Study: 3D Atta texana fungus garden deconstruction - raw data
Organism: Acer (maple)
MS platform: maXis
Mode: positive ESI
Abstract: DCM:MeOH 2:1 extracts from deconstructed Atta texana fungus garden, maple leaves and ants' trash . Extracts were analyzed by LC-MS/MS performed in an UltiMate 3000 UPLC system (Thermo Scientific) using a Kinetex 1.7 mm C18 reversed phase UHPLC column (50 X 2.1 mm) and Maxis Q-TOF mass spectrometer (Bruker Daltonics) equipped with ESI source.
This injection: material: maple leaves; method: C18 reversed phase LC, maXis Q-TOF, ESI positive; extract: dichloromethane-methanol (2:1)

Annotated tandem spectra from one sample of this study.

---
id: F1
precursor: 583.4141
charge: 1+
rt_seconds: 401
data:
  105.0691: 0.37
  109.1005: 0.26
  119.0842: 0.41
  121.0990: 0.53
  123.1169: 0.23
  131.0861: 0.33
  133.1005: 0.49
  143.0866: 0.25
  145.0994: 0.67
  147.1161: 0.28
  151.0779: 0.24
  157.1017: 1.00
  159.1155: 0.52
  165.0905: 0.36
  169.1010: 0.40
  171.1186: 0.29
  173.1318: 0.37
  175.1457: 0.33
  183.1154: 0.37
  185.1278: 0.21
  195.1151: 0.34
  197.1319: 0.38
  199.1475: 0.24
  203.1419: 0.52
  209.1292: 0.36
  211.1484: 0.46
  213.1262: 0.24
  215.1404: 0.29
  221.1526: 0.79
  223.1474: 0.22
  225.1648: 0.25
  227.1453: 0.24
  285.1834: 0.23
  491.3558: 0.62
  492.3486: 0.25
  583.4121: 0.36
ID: C40H55O3+; most likely C40H54O3 as [M+H]+. No structure assigned. Class: Prenol lipids. Confidence 0.91.
Ranked candidates for C40H54O3 [M+H]+: Cyclodiadinoxanthin, CC(C#CC1=C(C)CC(O)CC1(C)C)=CC=CC(C)=CC=CC=C(C)C=CC=C(C)C=CC12OC(CC1(C)C)CC2(C)O 0.14; 7,8-Didehydrodeepoxysalmoxanthin/ Gobiusxanthin, CC(C#CC1=C(C)CC(O)CC1(C)C)=CC=CC(C)=CC=CC=C(C)C=CC=C(C)C=CC1(O)C(C)=CC(O)CC1(C)C 0.10; fritschiellaxanthin, CC(C=CC=C(C)C=CC1=C(C)C(=O)C(O)CC1(C)C)=CC=CC=C(C)C=CC=C(C)C=CC1C(C)=CC(O)CC1(C)C 0.06; none of these 0.70
Fragment ions: 105.0691 C8H9+; 109.1005 C8H13+; 123.1169 C9H15+; 131.0861 C10H11+; 133.1005 C10H13+; 147.1161 C11H15+; 157.1017 C12H13+; 165.0905 C10H13O2+; 169.1010 C13H13+; 173.1318 C13H17+; 197.1319 C15H17+; 199.1475 C15H19+; 203.1419 C14H19O+; 211.1484 C16H19+; 213.1262 C15H17O+; 221.1526 C14H21O2+; 223.1474 C17H19+; 285.1834 C19H25O2+; 583.4121 C40H55O3+ (precursor)

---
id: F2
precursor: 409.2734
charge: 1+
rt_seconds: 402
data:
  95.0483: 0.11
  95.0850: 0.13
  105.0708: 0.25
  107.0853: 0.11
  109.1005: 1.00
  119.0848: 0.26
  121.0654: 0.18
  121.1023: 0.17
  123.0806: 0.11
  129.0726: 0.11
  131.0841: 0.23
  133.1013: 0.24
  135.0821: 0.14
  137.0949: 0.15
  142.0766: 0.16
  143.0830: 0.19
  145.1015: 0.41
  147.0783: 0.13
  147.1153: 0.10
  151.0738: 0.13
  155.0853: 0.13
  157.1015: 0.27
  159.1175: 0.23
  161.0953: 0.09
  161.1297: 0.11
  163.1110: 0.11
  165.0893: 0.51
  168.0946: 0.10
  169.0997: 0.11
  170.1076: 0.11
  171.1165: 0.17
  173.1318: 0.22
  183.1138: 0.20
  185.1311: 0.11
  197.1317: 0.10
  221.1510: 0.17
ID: Ion formula C27H37O3+; adduct and structure open. Confidence 0.91.
Ranked candidates for C27H36O3 [M+H]+: CC(C=CC=O)=CC=CC=C(C)C=CC=C(C)C=CC(=O)C1(C)CC(O)CC1(C)C 0.39; CC(=O)CCCC(C)(C)C(=O)C=CC(C)=CC=CC(C)=CC=CC=C(C)C=CC=O 0.04; none of these 0.57
Fragment ions: 95.0483 C6H7O+; 95.0850 C7H11+; 107.0853 C8H11+; 109.1005 C8H13+; 119.0848 C9H11+; 121.0654 C8H9O+; 123.0806 C8H11O+; 133.1013 C10H13+; 142.0766 C11H10+•; 145.1015 C11H13+; 155.0853 C12H11+; 157.1015 C12H13+; 159.1175 C12H15+; 161.0953 C11H13O+; 163.1110 C11H15O+; 171.1165 C13H15+; 173.1318 C13H17+; 197.1317 C15H17+

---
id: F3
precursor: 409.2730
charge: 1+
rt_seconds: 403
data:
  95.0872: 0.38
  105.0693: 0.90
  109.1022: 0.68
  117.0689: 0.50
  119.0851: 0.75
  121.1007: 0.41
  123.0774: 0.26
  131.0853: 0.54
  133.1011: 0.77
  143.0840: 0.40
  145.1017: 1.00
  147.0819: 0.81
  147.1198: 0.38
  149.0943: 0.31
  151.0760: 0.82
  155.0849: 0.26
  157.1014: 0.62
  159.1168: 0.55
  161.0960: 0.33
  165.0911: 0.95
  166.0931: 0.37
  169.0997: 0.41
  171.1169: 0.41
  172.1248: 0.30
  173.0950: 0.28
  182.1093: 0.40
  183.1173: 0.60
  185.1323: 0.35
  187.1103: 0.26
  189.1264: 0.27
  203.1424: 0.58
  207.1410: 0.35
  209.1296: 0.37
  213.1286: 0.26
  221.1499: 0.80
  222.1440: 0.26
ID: Ion formula C27H37O3+; adduct and structure open. Confidence 1.00.
Fragment ions: 105.0693 C8H9+; 117.0689 C9H9+; 119.0851 C9H11+; 121.1007 C9H13+; 131.0853 C10H11+; 133.1011 C10H13+; 145.1017 C11H13+; 151.0760 C9H11O2+; 155.0849 C12H11+; 157.1014 C12H13+; 159.1168 C12H15+; 161.0960 C11H13O+; 165.0911 C10H13O2+; 171.1169 C13H15+; 172.1248 C13H16+•; 173.0950 C12H13O+; 182.1093 C14H14+•; 183.1173 C14H15+; 185.1323 C14H17+; 189.1264 C13H17O+; 203.1424 C14H19O+

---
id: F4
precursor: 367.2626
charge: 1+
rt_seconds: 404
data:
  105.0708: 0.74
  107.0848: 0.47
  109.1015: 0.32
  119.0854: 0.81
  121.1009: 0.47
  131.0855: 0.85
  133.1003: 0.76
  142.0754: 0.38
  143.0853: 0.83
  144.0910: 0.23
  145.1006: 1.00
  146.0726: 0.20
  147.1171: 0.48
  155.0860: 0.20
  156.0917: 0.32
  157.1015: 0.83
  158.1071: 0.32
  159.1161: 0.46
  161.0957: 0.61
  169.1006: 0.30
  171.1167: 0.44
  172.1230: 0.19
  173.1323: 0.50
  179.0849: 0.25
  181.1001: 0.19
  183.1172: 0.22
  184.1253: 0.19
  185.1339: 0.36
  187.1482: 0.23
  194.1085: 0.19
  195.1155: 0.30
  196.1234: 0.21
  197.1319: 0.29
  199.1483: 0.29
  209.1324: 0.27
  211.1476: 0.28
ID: Ion formula C25H35O2+; adduct and structure open. Class: Prenol lipids. Confidence 0.97.
Fragment ions: 107.0848 C8H11+; 109.1015 C8H13+; 119.0854 C9H11+; 121.1009 C9H13+; 131.0855 C10H11+; 133.1003 C10H13+; 143.0853 C11H11+; 145.1006 C11H13+; 146.0726 C10H10O+•; 147.1171 C11H15+; 155.0860 C12H11+; 157.1015 C12H13+; 159.1161 C12H15+; 161.0957 C11H13O+; 169.1006 C13H13+; 171.1167 C13H15+; 173.1323 C13H17+; 179.0849 C14H11+; 181.1001 C14H13+; 183.1172 C14H15+; 184.1253 C14H16+•; 187.1482 C14H19+; 194.1085 C15H14+•; 197.1319 C15H17+; 199.1483 C15H19+; 209.1324 C16H17+; 211.1476 C16H19+

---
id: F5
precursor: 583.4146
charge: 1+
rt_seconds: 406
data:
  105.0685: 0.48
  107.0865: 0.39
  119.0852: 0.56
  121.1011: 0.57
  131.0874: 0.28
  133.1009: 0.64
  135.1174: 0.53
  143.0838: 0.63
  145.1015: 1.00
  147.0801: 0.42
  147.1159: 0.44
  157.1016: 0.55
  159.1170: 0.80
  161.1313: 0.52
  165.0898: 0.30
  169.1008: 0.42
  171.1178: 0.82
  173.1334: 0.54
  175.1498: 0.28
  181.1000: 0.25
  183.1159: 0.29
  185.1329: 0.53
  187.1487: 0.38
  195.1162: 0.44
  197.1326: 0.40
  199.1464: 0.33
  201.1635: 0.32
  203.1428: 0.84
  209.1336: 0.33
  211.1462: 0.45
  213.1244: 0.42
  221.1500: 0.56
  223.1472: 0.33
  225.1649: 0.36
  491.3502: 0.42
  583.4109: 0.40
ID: Ion formula C40H55O3+; adduct and structure open. Class: Prenol lipids. Confidence 0.97.
Ranked candidates: violaxanthin, CC(C=CC=C(C)C=CC12OC1(C)CC(O)CC2(C)C)=CC=CC=C(C)C=CC=C(C)C=CC12OC1(C)CC(O)CC2(C)C as [M+H-H2O]+ 0.33; 9'-cis-neoxanthin, CC(C=C=C1C(C)(C)CC(O)CC1(C)O)=CC=CC(C)=CC=CC=C(C)C=CC=C(C)C=CC12OC1(C)CC(O)CC2(C)C as [M+H-H2O]+ 0.16; 4',4'-dihydroxyechinenone, CC(C=CC=C(C)C=CC1=C(C)C(=O)CCC1(C)C)=CC=CC=C(C)C=CC=C(C)C=CC1=C(C)C(O)(O)CCC1(C)C as [M+H]+ 0.04; Adonixanthin, CC(C=CC=C(C)C=CC1=C(C)CC(O)CC1(C)C)=CC=CC=C(C)C=CC=C(C)C=CC1=C(C)C(=O)C(O)CC1(C)C as [M+H]+ 0.04; none of these 0.43
Fragment ions: 119.0852 C9H11+; 121.1011 C9H13+; 133.1009 C10H13+; 135.1174 C10H15+; 145.1015 C11H13+; 147.0801 C10H11O+; 147.1159 C11H15+; 157.1016 C12H13+; 159.1170 C12H15+; 161.1313 C12H17+; 165.0898 C10H13O2+; 169.1008 C13H13+; 183.1159 C14H15+; 185.1329 C14H17+; 187.1487 C14H19+; 195.1162 C15H15+; 197.1326 C15H17+; 201.1635 C15H21+; 203.1428 C14H19O+; 223.1472 C17H19+; 491.3502 C33H47O3+ (loss of C7H8); 583.4109 C40H55O3+ (precursor)

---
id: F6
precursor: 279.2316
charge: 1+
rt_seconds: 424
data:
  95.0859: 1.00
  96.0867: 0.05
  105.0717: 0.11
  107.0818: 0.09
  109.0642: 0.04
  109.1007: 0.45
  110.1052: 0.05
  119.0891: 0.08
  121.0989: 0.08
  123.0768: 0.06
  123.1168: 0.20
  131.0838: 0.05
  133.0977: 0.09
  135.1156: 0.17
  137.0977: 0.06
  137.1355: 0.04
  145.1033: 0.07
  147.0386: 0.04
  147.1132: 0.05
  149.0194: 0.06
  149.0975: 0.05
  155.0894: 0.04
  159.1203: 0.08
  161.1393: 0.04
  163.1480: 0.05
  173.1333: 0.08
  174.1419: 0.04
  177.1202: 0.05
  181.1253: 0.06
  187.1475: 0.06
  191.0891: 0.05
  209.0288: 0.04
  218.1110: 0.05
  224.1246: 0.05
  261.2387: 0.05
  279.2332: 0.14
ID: Ion formula C18H31O2+; adduct and structure open. Confidence 1.00.
Fragment ions: 95.0859 C7H11+; 109.1007 C8H13+; 123.1168 C9H15+; 163.1480 C12H19+; 279.2332 C18H31O2+ (precursor)

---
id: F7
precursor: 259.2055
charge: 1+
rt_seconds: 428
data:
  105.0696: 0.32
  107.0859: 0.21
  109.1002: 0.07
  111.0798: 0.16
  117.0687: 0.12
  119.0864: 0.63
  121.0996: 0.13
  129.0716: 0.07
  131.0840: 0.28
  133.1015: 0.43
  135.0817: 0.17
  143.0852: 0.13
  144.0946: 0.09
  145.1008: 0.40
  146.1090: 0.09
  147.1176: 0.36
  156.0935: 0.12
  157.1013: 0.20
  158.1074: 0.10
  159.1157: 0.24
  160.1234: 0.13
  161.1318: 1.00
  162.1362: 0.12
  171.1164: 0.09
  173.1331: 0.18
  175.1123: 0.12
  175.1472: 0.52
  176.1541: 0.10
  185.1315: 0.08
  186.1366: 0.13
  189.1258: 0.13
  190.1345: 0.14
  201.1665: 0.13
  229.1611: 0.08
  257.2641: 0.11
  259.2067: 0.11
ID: Ion formula C18H27O+; adduct and structure open. Confidence 1.00.
Fragment ions: 105.0696 C8H9+; 107.0859 C8H11+; 109.1002 C8H13+; 111.0798 C7H11O+; 117.0687 C9H9+; 133.1015 C10H13+; 143.0852 C11H11+; 145.1008 C11H13+; 147.1176 C11H15+; 156.0935 C12H12+•; 157.1013 C12H13+; 159.1157 C12H15+; 161.1318 C12H17+ (loss of C6H10O); 171.1164 C13H15+ (loss of C5H12O); 173.1331 C13H17+ (loss of C5H10O); 175.1123 C12H15O+ (loss of C6H12); 175.1472 C13H19+ (loss of C5H8O); 185.1315 C14H17+ (loss of C4H10O); 190.1345 C13H18O+•; 259.2067 C18H27O+ (precursor)

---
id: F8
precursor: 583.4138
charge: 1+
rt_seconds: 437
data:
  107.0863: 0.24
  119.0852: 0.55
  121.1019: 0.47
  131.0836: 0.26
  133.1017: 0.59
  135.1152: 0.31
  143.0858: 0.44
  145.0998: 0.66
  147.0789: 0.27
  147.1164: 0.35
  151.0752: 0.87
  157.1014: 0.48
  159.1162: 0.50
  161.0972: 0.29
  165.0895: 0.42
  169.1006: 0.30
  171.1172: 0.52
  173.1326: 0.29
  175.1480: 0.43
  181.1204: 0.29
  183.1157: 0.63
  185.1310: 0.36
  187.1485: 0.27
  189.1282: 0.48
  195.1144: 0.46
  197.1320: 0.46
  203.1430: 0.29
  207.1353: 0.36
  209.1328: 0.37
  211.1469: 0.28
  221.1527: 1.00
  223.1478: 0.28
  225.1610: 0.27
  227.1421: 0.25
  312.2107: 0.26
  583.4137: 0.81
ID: Ion formula C40H55O3+; adduct and structure open. Class: Prenol lipids. Confidence 0.99.
Fragment ions: 107.0863 C8H11+; 119.0852 C9H11+; 121.1019 C9H13+; 133.1017 C10H13+; 143.0858 C11H11+; 147.1164 C11H15+; 151.0752 C9H11O2+; 157.1014 C12H13+; 159.1162 C12H15+; 169.1006 C13H13+; 171.1172 C13H15+; 173.1326 C13H17+; 175.1480 C13H19+; 183.1157 C14H15+; 187.1485 C14H19+; 189.1282 C13H17O+; 197.1320 C15H17+; 203.1430 C14H19O+; 209.1328 C16H17+; 211.1469 C16H19+; 221.1527 C14H21O2+; 223.1478 C17H19+; 227.1421 C16H19O+; 583.4137 C40H55O3+ (precursor)

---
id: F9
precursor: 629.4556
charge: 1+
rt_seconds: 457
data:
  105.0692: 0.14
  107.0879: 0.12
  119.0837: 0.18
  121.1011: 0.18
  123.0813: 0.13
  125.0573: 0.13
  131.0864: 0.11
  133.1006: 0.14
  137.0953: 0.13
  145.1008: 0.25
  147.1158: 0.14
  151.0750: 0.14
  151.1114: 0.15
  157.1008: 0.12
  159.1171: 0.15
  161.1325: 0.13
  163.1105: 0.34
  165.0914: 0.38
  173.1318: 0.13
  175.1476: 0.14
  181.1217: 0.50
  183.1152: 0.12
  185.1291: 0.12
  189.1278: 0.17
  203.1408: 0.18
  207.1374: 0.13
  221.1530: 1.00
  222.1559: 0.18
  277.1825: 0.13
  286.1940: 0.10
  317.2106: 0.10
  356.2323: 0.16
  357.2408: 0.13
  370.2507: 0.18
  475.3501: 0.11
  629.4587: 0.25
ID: Ion formula C42H61O4+; adduct and structure open. Class: Prenol lipids. Confidence 0.93.
Fragment ions: 105.0692 C8H9+; 121.1011 C9H13+; 133.1006 C10H13+; 137.0953 C9H13O+; 145.1008 C11H13+; 147.1158 C11H15+; 151.0750 C9H11O2+; 151.1114 C10H15O+; 157.1008 C12H13+; 159.1171 C12H15+; 161.1325 C12H17+; 165.0914 C10H13O2+; 173.1318 C13H17+; 175.1476 C13H19+; 181.1217 C11H17O2+; 189.1278 C13H17O+; 207.1374 C13H19O2+; 221.1530 C14H21O2+; 317.2106 C20H29O3+; 357.2408 C23H33O3+; 370.2507 C24H34O3+•; 629.4587 C42H61O4+ (precursor)

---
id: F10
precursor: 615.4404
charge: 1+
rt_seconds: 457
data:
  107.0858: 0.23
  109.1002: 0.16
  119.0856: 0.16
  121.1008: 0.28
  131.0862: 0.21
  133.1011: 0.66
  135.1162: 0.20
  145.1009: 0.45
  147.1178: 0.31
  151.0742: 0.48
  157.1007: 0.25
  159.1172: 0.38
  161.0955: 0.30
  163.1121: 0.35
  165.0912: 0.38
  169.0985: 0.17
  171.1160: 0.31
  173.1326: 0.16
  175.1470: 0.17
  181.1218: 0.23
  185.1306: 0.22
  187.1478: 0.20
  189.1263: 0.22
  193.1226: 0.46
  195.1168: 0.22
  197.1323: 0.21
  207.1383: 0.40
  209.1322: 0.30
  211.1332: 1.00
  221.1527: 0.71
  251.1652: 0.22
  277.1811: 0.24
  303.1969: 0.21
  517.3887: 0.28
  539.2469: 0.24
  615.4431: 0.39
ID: Ion formula C41H59O4+; adduct and structure open. Class: Prenol lipids. Confidence 0.97.
Fragment ions: 107.0858 C8H11+; 109.1002 C8H13+; 119.0856 C9H11+; 121.1008 C9H13+; 131.0862 C10H11+; 133.1011 C10H13+; 135.1162 C10H15+; 145.1009 C11H13+; 151.0742 C9H11O2+; 157.1007 C12H13+; 159.1172 C12H15+; 161.0955 C11H13O+; 163.1121 C11H15O+; 165.0912 C10H13O2+; 171.1160 C13H15+; 173.1326 C13H17+; 175.1470 C13H19+; 181.1218 C11H17O2+; 187.1478 C14H19+; 189.1263 C13H17O+; 193.1226 C12H17O2+; 195.1168 C15H15+; 197.1323 C15H17+; 207.1383 C13H19O2+; 209.1322 C16H17+; 211.1332 C12H19O3+; 221.1527 C14H21O2+; 615.4431 C41H59O4+ (precursor)

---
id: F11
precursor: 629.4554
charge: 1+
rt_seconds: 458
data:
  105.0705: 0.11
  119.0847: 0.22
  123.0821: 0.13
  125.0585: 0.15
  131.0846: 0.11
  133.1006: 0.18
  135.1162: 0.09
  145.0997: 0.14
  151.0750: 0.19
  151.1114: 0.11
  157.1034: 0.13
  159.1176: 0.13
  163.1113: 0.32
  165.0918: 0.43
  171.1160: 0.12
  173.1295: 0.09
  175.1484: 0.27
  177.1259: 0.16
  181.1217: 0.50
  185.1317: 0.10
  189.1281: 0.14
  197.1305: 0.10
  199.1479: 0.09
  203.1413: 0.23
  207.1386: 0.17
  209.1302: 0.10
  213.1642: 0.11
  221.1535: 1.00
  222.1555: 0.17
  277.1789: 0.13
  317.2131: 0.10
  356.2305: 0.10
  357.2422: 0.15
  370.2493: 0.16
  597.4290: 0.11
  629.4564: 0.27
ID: Ion formula C42H61O4+; adduct and structure open. Class: Prenol lipids. Confidence 0.93.
Fragment ions: 105.0705 C8H9+; 119.0847 C9H11+; 131.0846 C10H11+; 133.1006 C10H13+; 135.1162 C10H15+; 151.0750 C9H11O2+; 151.1114 C10H15O+; 159.1176 C12H15+; 163.1113 C11H15O+; 165.0918 C10H13O2+; 171.1160 C13H15+; 175.1484 C13H19+; 181.1217 C11H17O2+; 185.1317 C14H17+; 189.1281 C13H17O+; 199.1479 C15H19+; 207.1386 C13H19O2+; 213.1642 C16H21+; 221.1535 C14H21O2+; 277.1789 C17H25O3+; 357.2422 C23H33O3+; 370.2493 C24H34O3+•; 597.4290 C41H57O3+ (loss of CH4O); 629.4564 C42H61O4+ (precursor)

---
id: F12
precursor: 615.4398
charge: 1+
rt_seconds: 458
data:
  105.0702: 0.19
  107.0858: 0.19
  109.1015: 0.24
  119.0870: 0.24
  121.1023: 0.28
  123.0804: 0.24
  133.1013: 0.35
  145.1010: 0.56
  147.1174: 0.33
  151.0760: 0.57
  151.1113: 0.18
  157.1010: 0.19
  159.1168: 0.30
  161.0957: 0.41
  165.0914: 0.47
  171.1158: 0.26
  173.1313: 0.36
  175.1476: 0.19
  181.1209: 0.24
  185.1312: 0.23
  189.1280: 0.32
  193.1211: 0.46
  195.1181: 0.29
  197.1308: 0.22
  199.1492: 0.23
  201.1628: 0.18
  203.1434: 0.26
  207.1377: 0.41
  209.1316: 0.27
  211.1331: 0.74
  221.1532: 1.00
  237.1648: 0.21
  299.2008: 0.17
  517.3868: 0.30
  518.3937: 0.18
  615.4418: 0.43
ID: Ion formula C41H59O4+; adduct and structure open. Class: Prenol lipids. Confidence 0.97.
Fragment ions: 105.0702 C8H9+; 107.0858 C8H11+; 109.1015 C8H13+; 123.0804 C8H11O+; 133.1013 C10H13+; 145.1010 C11H13+; 147.1174 C11H15+; 151.0760 C9H11O2+; 151.1113 C10H15O+; 157.1010 C12H13+; 159.1168 C12H15+; 161.0957 C11H13O+; 165.0914 C10H13O2+; 171.1158 C13H15+; 175.1476 C13H19+; 189.1280 C13H17O+; 193.1211 C12H17O2+; 201.1628 C15H21+; 203.1434 C14H19O+; 207.1377 C13H19O2+; 209.1316 C16H17+; 211.1331 C12H19O3+; 221.1532 C14H21O2+; 299.2008 C20H27O2+; 615.4418 C41H59O4+ (precursor)

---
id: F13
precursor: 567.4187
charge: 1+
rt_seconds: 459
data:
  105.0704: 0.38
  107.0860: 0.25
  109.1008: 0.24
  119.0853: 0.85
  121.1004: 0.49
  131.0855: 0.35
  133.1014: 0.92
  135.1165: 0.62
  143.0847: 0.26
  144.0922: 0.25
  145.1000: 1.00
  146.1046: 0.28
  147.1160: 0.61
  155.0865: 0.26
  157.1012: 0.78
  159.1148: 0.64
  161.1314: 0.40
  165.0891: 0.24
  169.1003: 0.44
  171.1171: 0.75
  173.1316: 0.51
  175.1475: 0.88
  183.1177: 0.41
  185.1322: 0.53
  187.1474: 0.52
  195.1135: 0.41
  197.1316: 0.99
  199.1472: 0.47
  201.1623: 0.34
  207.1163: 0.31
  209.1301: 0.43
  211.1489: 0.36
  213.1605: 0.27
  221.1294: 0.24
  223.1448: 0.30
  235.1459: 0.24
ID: Ion formula C40H55O2+; adduct and structure open. Class: Prenol lipids. Confidence 1.00.
Fragment ions: 105.0704 C8H9+; 107.0860 C8H11+; 109.1008 C8H13+; 119.0853 C9H11+; 121.1004 C9H13+; 131.0855 C10H11+; 133.1014 C10H13+; 135.1165 C10H15+; 143.0847 C11H11+; 144.0922 C11H12+•; 145.1000 C11H13+; 147.1160 C11H15+; 157.1012 C12H13+; 161.1314 C12H17+; 169.1003 C13H13+; 171.1171 C13H15+; 173.1316 C13H17+; 175.1475 C13H19+; 185.1322 C14H17+; 187.1474 C14H19+; 197.1316 C15H17+; 199.1472 C15H19+; 207.1163 C16H15+; 211.1489 C16H19+

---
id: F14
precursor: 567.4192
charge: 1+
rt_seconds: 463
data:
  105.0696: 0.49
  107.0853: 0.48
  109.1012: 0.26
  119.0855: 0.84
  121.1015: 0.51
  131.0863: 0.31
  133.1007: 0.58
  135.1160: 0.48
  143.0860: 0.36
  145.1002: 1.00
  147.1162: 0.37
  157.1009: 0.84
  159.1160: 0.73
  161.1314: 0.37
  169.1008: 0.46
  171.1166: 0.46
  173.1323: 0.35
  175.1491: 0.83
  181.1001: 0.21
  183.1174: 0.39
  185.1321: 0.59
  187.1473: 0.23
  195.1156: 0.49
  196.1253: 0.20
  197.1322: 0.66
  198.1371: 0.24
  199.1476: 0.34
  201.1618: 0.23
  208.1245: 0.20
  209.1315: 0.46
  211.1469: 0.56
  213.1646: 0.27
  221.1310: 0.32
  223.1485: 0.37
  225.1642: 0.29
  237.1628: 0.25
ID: Ion formula C40H55O2+; adduct and structure open. Class: Prenol lipids. Confidence 1.00.
Fragment ions: 105.0696 C8H9+; 107.0853 C8H11+; 109.1012 C8H13+; 119.0855 C9H11+; 121.1015 C9H13+; 131.0863 C10H11+; 133.1007 C10H13+; 135.1160 C10H15+; 143.0860 C11H11+; 145.1002 C11H13+; 147.1162 C11H15+; 157.1009 C12H13+; 159.1160 C12H15+; 161.1314 C12H17+; 169.1008 C13H13+; 171.1166 C13H15+; 173.1323 C13H17+; 181.1001 C14H13+; 183.1174 C14H15+; 185.1321 C14H17+; 187.1473 C14H19+; 195.1156 C15H15+; 196.1253 C15H16+•; 197.1322 C15H17+; 199.1476 C15H19+; 208.1245 C16H16+•; 209.1315 C16H17+; 211.1469 C16H19+; 213.1646 C16H21+; 223.1485 C17H19+; 225.1642 C17H21+; 237.1628 C18H21+

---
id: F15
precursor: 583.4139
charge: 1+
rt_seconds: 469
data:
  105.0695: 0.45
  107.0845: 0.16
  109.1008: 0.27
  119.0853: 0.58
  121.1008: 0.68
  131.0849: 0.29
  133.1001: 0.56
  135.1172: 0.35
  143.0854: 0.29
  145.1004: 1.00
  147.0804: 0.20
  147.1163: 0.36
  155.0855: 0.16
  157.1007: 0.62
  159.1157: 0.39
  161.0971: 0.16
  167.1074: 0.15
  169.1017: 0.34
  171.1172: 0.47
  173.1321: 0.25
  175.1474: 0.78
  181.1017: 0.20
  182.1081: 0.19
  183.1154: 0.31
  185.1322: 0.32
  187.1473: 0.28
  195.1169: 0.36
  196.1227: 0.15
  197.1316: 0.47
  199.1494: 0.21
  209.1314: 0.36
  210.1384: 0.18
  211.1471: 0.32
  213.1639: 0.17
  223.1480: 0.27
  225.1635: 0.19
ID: Ion formula C40H55O3+; adduct and structure open. Confidence 0.98.
Fragment ions: 105.0695 C8H9+; 107.0845 C8H11+; 109.1008 C8H13+; 119.0853 C9H11+; 121.1008 C9H13+; 131.0849 C10H11+; 133.1001 C10H13+; 135.1172 C10H15+; 143.0854 C11H11+; 145.1004 C11H13+; 147.0804 C10H11O+; 147.1163 C11H15+; 155.0855 C12H11+; 157.1007 C12H13+; 159.1157 C12H15+; 167.1074 C10H15O2+; 169.1017 C13H13+; 171.1172 C13H15+; 173.1321 C13H17+; 175.1474 C13H19+; 181.1017 C14H13+; 182.1081 C14H14+•; 185.1322 C14H17+; 187.1473 C14H19+; 195.1169 C15H15+; 197.1316 C15H17+; 209.1314 C16H17+; 211.1471 C16H19+; 213.1639 C16H21+; 223.1480 C17H19+; 225.1635 C17H21+

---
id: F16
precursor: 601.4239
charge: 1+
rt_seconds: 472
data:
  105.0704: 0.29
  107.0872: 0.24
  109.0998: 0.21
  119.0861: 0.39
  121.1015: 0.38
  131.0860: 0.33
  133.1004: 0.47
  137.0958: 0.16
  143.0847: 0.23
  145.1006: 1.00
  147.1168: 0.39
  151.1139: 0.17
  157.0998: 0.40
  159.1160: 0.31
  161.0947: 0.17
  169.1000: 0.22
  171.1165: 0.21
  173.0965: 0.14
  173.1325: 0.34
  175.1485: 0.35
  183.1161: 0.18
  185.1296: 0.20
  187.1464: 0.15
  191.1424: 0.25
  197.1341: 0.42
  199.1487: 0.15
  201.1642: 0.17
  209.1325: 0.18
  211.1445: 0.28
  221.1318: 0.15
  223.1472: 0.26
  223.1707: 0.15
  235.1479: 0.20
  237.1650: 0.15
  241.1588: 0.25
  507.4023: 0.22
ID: Ion formula C40H57O4+; adduct and structure open. Class: Prenol lipids. Confidence 1.00.
Fragment ions: 105.0704 C8H9+; 119.0861 C9H11+; 121.1015 C9H13+; 131.0860 C10H11+; 133.1004 C10H13+; 137.0958 C9H13O+; 143.0847 C11H11+; 145.1006 C11H13+; 147.1168 C11H15+; 159.1160 C12H15+; 169.1000 C13H13+; 171.1165 C13H15+; 173.0965 C12H13O+; 173.1325 C13H17+; 175.1485 C13H19+; 183.1161 C14H15+; 191.1424 C13H19O+; 199.1487 C15H19+; 201.1642 C15H21+; 209.1325 C16H17+; 221.1318 C17H17+; 223.1472 C17H19+; 235.1479 C18H19+; 241.1588 C17H21O+

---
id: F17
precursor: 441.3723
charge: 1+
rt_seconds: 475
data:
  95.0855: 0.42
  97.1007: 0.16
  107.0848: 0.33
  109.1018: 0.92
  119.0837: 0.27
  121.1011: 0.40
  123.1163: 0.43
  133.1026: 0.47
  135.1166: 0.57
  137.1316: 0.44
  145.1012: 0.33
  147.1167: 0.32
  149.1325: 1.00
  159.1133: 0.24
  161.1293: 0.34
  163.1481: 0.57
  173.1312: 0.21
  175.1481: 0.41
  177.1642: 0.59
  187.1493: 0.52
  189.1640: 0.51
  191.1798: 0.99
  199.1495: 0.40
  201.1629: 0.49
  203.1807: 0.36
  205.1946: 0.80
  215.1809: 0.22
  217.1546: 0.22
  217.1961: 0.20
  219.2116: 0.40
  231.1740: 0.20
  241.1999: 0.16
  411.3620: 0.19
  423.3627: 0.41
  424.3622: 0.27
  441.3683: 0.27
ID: Ion formula C30H49O2+; adduct and structure open. Confidence 1.00.
Fragment ions: 95.0855 C7H11+; 97.1007 C7H13+; 107.0848 C8H11+; 109.1018 C8H13+; 121.1011 C9H13+; 123.1163 C9H15+; 135.1166 C10H15+; 137.1316 C10H17+; 145.1012 C11H13+; 147.1167 C11H15+; 149.1325 C11H17+; 163.1481 C12H19+; 175.1481 C13H19+; 177.1642 C13H21+; 189.1640 C14H21+; 191.1798 C14H23+; 201.1629 C15H21+; 205.1946 C15H25+; 231.1740 C16H23O+; 411.3620 C29H47O+ (loss of CH2O); 423.3627 C30H47O+ (loss of H2O); 441.3683 C30H49O2+ (precursor)

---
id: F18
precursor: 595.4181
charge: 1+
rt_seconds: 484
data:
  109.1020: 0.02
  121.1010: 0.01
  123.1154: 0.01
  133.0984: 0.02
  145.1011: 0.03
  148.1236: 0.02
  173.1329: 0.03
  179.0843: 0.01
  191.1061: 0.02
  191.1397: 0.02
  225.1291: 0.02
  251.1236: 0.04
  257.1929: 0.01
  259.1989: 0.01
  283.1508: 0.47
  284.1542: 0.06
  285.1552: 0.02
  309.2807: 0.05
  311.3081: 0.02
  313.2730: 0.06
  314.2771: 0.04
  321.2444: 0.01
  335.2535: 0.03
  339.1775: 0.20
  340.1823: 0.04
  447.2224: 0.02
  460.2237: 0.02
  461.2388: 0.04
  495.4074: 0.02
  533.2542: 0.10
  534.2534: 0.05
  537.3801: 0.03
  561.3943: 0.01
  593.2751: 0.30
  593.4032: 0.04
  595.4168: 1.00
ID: C32H60NaO8+; most likely C32H60O8 as [M+Na]+. No structure assigned. Confidence 0.92.
Fragment ions: 109.1020 C8H13+; 145.1011 C11H13+; 173.1329 C13H17+; 283.1508 C13H24NaO5+; 313.2730 C19H37O3+; 339.1775 C16H28NaO6+; 595.4168 C32H60NaO8+ (precursor)
